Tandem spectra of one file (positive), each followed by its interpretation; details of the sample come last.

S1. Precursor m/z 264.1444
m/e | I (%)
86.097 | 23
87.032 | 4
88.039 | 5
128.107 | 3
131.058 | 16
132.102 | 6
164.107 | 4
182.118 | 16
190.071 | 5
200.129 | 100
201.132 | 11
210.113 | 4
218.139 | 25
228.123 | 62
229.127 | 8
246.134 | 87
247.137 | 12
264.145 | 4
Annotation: Fragments: 246.134 C11H20NO5+, 228.123 C11H18NO4+, 218.139 C10H20NO4+, 200.129 C10H18NO3+, 182.118 C10H16NO2+, 86.097 C5H12N+. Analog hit: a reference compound | CC(C)CC(NC(C=O)C(O)C(O)C(O)CO)C(=O)O | [M+H]+ | delta -30.0106 | -CH2O. So [M+H]+ of C11H21NO6. The scaffold is a hypothesis. Eluted at 0.4 min.

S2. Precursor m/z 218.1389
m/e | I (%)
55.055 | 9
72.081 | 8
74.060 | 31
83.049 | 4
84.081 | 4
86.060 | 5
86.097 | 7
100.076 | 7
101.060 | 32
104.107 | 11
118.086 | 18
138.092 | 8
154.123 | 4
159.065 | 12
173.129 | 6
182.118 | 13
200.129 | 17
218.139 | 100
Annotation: Composition C10H20NO4+; not identified further. (p = 1.00). Eluted at 0.4 min.

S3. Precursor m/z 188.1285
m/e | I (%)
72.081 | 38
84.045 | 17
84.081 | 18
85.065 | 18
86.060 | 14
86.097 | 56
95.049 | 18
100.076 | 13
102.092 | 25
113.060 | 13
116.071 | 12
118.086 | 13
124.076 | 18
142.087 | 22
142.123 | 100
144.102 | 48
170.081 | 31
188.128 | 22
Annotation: Main product ions: 144.102 C7H14NO2+, 142.123 C8H16NO+, 142.087 C7H12NO2+, 102.092 C5H12NO+, 86.097 C5H12N+, 72.081 C4H10N+. Composition C9H18NO3+; not identified further. Likely class: Carboxylic acids and derivatives. (p = 1.00). Eluted at 0.5 min.

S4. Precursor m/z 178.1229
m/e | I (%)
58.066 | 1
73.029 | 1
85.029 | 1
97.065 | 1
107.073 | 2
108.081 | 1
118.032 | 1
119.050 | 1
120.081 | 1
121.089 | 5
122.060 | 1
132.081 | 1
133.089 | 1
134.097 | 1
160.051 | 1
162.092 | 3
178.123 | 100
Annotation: Peaks explained: 162.092 C10H12NO+, 120.081 C8H10N+, 119.050 C8H7O+, 108.081 C7H10N+. Composition C11H16NO+; not identified further. (p = 1.00). Eluted at 0.5 min.

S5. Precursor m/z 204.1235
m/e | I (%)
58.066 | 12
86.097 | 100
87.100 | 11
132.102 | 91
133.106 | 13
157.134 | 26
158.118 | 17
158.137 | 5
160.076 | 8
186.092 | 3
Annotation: Composition C9H18NO4+; not identified further. Likely class: Carboxylic acids and derivatives. (p = 1.00). Eluted at 0.5 min.

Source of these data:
Source: Homo sapiens
Mass spectrometer: Q Exactive
Study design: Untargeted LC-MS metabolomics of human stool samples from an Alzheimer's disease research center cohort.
Material: stool
Title: U19 Stanford ADRC Samples
Keywords: metabolomics, stool samples
